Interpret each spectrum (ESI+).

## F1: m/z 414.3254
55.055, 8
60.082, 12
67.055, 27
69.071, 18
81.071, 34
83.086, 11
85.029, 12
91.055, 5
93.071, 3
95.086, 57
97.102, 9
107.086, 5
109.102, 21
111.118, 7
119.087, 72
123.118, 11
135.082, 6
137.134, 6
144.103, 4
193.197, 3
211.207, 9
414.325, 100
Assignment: Ion formula C23H44NO5+; adduct and structure open. Observed at 6.7 min.
Annotated peaks: 55.055: C4H7+; 60.082: C3H10N+; 67.055: C5H7+; 69.071: C5H9+; 81.071: C6H9+; 83.086: C6H11+; 85.029: C4H5O2+; 91.055: C7H7+; 93.071: C7H9+; 95.086: C7H11+; 97.102: C7H13+; 107.086: C8H11+; 109.102: C8H13+; 111.118: C8H15+; 119.087: C9H11+; 123.118: C9H15+; 135.082: C9H11O+; 137.134: C10H17+; 144.103: C7H14NO2+; 193.197: C14H25+; 211.207: C14H27O+; 414.325: precursor

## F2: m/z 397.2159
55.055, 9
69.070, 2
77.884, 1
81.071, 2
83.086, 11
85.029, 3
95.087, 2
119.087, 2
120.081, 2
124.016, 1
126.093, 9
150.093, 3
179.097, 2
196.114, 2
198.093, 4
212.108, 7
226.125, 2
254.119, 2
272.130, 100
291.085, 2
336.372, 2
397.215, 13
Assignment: Ion formula C23H29N2O4+; adduct and structure open. Observed at 6.7 min.
Annotated peaks: 55.055: C4H7+; 83.086: C6H11+; 126.093: C7H12NO+; 212.108: C14H14NO+; 272.130: C16H18NO3+; 397.215: precursor

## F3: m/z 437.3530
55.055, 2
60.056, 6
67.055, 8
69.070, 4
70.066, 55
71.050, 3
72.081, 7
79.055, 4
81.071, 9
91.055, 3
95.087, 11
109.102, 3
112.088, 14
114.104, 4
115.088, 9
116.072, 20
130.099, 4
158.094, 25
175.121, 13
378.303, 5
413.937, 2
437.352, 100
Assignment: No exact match. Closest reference: FA 19:2 amide of arginine ([M+H]+ 451.3643), shifted by -14.0157 (-CH2). (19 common, 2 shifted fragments) Likely C24H44N4O3, observed as [M+H]+. Likely change: one CH2 fewer (demethylated form or lower homolog). Observed at 6.7 min.
Annotated peaks: 55.055: C4H7+; 67.055: C5H7+; 69.070: C5H9+; 70.066: C4H8N+; 71.050: C4H7O+; 72.081: C4H10N+; 79.055: C6H7+; 81.071: C6H9+; 91.055: C7H7+; 95.087: C7H11+; 109.102: C8H13+; 112.088: C5H10N3+; 114.104: C5H12N3+; 115.088: C5H11N2O+; 116.072: C5H10NO2+; 130.099: C5H12N3O+; 158.094: C6H12N3O2+; 175.121: C6H15N4O2+; 378.303: C23H40NO3+; 437.352: precursor

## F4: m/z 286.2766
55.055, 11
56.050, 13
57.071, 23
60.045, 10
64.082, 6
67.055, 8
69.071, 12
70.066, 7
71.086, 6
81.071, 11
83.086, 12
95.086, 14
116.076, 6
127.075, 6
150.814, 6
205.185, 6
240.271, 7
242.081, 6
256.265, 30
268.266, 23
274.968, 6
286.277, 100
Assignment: Ion formula C17H36NO2+; adduct and structure open. Class: Organooxygen compounds. Observed at 6.7 min.
Annotated peaks: 55.055: C4H7+; 56.050: C3H6N+; 57.071: C4H9+; 60.045: C2H6NO+; 67.055: C5H7+; 69.071: C5H9+; 70.066: C4H8N+; 71.086: C5H11+; 81.071: C6H9+; 83.086: C6H11+; 95.086: C7H11+; 127.075: C7H11O2+; 240.271: C16H34N+; 256.265: C16H34NO+; 268.266: C17H34NO+; 286.277: precursor

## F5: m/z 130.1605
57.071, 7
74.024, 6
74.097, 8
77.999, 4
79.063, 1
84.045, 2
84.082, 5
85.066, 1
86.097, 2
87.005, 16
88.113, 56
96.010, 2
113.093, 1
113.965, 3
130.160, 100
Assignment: Ion formula C8H20N+; adduct and structure open. Class: Organonitrogen compounds. Observed at 6.7 min.
Annotated peaks: 57.071: C4H9+; 74.097: C4H12N+; 88.113: C5H14N+; 130.160: precursor

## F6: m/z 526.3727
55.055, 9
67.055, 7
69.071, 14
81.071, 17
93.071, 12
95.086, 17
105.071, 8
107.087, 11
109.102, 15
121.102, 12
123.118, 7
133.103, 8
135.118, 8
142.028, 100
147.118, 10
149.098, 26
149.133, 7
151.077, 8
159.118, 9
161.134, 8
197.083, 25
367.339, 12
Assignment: Level 3: related to the [M+H]+ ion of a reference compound, CC(C)CCCC(C)C1CCC2C3CC=C4CC(OP(=O)(O)OCCN)CCC4(C)C3CCC12C, with +O (+15.9949 Da). 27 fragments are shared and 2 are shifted. That gives C29H52NO5P ([M+H]+). Treat the relationship as a lead only. Observed at 6.8 min.
Annotated peaks: 67.055: C5H7+; 69.071: C5H9+; 81.071: C6H9+; 93.071: C7H9+; 95.086: C7H11+; 105.071: C8H9+; 107.087: C8H11+; 109.102: C8H13+; 121.102: C9H13+; 123.118: C9H15+; 133.103: C10H13+; 135.118: C10H15+; 142.028: C2H9NO4P+; 147.118: C11H15+; 149.098: C10H13O+; 149.133: C11H17+; 159.118: C12H15+; 161.134: C12H17+

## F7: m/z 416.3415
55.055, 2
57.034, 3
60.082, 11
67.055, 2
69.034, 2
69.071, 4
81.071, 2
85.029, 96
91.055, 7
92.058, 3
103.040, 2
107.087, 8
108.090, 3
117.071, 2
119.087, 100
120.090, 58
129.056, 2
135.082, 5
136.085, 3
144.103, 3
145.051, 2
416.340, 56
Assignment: [M+H]+ of CAR 16:0;O, C23H45NO5 (rule-based lipid annotation). Observed at 6.8 min.
Annotated peaks: 60.082: C3H10N+; 85.029: C4H5O2+; 91.055: C7H7+; 107.087: C8H11+; 119.087: C9H11+; 135.082: C9H11O+; 416.340: precursor

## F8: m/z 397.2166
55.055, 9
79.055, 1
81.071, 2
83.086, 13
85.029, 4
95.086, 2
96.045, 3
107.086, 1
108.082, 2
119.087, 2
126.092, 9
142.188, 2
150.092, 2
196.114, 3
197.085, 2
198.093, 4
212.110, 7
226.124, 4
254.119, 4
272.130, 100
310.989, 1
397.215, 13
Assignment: Ion formula C23H29N2O4+; adduct and structure open. Observed at 6.8 min.
Annotated peaks: 55.055: C4H7+; 83.086: C6H11+; 85.029: C4H5O2+; 126.092: C7H12NO+; 212.110: C14H14NO+; 254.119: C16H16NO2+; 272.130: C16H18NO3+; 397.215: precursor

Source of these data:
Organism: Mus musculus
Mass spectrometer: Q Exactive
Study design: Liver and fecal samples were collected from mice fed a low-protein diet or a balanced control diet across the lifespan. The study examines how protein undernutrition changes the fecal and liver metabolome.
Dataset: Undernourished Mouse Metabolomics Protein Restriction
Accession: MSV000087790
